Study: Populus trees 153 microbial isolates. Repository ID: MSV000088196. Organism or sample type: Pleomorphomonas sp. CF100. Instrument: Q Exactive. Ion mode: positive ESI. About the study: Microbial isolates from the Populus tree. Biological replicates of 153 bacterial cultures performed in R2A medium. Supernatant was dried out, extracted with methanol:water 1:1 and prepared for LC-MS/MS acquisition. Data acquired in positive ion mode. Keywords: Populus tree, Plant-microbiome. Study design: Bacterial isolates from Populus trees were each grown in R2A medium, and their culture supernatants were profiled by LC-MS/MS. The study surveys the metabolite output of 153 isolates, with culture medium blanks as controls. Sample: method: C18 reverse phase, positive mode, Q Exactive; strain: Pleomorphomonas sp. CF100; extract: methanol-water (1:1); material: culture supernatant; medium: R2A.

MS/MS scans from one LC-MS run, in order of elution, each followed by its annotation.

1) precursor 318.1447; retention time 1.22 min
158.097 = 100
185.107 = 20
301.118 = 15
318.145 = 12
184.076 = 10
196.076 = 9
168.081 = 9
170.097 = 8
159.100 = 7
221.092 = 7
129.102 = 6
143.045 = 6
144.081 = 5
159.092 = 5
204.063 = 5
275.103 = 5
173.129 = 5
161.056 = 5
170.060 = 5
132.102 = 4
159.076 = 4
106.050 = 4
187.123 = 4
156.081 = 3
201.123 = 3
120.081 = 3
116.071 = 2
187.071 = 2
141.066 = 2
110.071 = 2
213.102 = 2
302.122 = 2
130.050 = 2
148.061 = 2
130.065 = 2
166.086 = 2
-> Ion C16H20N3O4+, likely [M+H]+ of C16H19N3O4; structure open.
Fragment ions: 132.102 C6H14NO2+ (loss of C10H6N2O2) | 143.045 C5H7N2O3+ (loss of C11H13NO) | 144.081 C10H10N+ (loss of C6H10N2O4) | 158.097 C11H12N+ (loss of C5H8N2O4) | 159.076 C6H11N2O3+ (loss of C10H9NO) | 159.092 C10H11N2+ (loss of C6H9NO4) | 161.056 C5H9N2O4+ (loss of C11H11N) | 168.081 C12H10N+ (loss of C4H10N2O4) | 170.060 C11H8NO+ (loss of C5H12N2O3) | 170.097 C12H12N+ (loss of C4H8N2O4) | 184.076 C12H10NO+ (loss of C4H10N2O3) | 185.107 C12H13N2+ (loss of C4H7NO4) | 196.076 C13H10NO+ (loss of C3H10N2O3) | 221.092 C11H13N2O3+ (loss of C5H7NO) | 275.103 C14H15N2O4+ (loss of C2H5N) | 301.118 C16H17N2O4+ (loss of NH3) | 318.145 precursor
Ranked candidates for C16H19N3O4 [M+H]+: CC1NC(C(=O)NC(CO)C(=O)O)Cc2c1[nH]c1ccccc21 (in silico) 0.14 | other 0.86

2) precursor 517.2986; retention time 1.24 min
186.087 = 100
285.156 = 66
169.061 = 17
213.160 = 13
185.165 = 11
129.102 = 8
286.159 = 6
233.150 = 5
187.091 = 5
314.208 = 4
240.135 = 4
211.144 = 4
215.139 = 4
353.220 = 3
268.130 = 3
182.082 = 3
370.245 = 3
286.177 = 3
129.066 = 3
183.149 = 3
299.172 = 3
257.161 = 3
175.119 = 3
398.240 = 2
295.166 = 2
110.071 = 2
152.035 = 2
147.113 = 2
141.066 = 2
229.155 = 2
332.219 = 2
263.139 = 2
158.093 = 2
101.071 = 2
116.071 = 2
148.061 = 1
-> Ion C22H41N6O8+, likely [M+H]+ of C22H40N6O8; structure open.
Fragment ions: 169.061 C7H9N2O3+ | 185.165 C10H21N2O+ | 186.087 C7H12N3O3+ | 213.160 C11H21N2O2+ | 233.150 C10H21N2O4+ | 240.135 C11H18N3O3+ | 285.156 C12H21N4O4+ | 314.208 C15H28N3O4+

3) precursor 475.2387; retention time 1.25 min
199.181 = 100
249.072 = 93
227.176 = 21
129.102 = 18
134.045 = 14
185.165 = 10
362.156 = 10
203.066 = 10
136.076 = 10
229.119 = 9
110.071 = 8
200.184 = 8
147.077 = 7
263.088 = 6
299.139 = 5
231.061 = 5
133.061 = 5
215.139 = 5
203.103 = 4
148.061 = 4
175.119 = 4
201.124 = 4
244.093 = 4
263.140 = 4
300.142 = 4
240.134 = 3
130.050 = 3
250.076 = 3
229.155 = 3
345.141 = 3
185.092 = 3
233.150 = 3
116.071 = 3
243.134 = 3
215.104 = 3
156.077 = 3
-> Ion C20H35N4O9+, likely [M+H]+ of C20H34N4O9; structure open.
Fragment ions: 110.071 C5H8N3+ | 133.061 C4H9N2O3+ | 134.045 C4H8NO4+ | 147.077 C5H11N2O3+ | 148.061 C5H10NO4+ | 175.119 C6H15N4O2+ | 185.165 C10H21N2O+ | 199.181 C11H23N2O+ | 201.124 C9H17N2O3+ | 203.066 C7H11N2O5+ | 203.103 C8H15N2O4+ | 215.139 C10H19N2O3+ | 227.176 C12H23N2O2+ | 229.119 C10H17N2O4+ | 231.061 C8H11N2O6+ | 244.093 C9H14N3O5+ | 249.072 C8H13N2O7+ | 263.088 C9H15N2O7+ | 299.139 C17H19N2O3+ (loss of C3H16N2O6) | 362.156 C14H24N3O8+ (loss of C6H11NO)

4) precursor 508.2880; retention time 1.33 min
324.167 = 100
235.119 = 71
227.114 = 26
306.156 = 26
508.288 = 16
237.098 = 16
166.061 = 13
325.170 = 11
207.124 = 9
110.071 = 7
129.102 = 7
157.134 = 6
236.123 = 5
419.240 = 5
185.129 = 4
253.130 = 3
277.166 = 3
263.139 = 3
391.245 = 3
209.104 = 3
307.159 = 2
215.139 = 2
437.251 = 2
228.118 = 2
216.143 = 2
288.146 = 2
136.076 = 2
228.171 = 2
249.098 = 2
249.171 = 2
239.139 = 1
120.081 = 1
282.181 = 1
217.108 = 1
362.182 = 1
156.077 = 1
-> Ion C23H38N7O6+, likely [M+H]+ of C23H37N7O6; structure open.
Fragment ions: 110.071 C5H8N3+ | 157.134 C8H17N2O+ | 166.061 C7H8N3O2+ | 207.124 C10H15N4O+ | 227.114 C9H15N4O3+ | 235.119 C11H15N4O2+ | 237.098 C10H13N4O3+ | 306.156 C14H20N5O3+ | 324.167 C14H22N5O4+ (loss of C9H16N2O2) | 419.240 C20H31N6O4+ (loss of C3H7NO2) | 508.288 precursor
Ranked candidates for C23H37N7O6 [M+H]+: CC(C)CC(NC(=O)C(C)N)C(=O)N1CCCC1C(=O)NC(Cc1c[nH]cn1)C(=O)NC(C)C(=O)O 0.18 | CCC(C)C(NC(=O)C(C)N)C(=O)N1CCCC1C(=O)NC(Cc1cnc[nH]1)C(=O)NC(C)C(=O)O (in silico) 0.03 | other 0.79

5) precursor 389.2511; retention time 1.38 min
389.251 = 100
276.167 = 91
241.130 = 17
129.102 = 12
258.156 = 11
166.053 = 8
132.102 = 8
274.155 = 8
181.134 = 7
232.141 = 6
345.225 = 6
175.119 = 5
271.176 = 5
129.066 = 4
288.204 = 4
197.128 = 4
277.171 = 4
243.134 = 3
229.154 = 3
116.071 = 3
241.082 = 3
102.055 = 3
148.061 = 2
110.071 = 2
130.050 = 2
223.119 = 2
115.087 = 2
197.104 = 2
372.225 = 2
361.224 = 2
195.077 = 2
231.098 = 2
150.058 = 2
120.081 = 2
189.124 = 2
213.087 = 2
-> Tentative composition C16H33N6O5+.
Fragment ions: 129.066 C5H9N2O2+ | 132.102 C6H14NO2+ | 175.119 C6H15N4O2+ | 181.134 C10H17N2O+ | 197.128 C10H17N2O2+ (loss of C6H16N4O3) | 232.141 C8H18N5O3+ (loss of C8H15NO2) | 241.130 C10H17N4O3+ (loss of C6H16N2O2) | 258.156 C10H20N5O3+ (loss of C6H13NO2) | 271.176 C12H23N4O3+ (loss of C4H10N2O2) | 274.155 C15H20N3O2+ (loss of CH13N3O3) | 276.167 C10H22N5O4+ (loss of C6H11NO) | 288.204 C12H26N5O3+ (loss of C4H7NO2) | 345.225 C14H29N6O4+ (loss of C2H4O) | 389.251 precursor
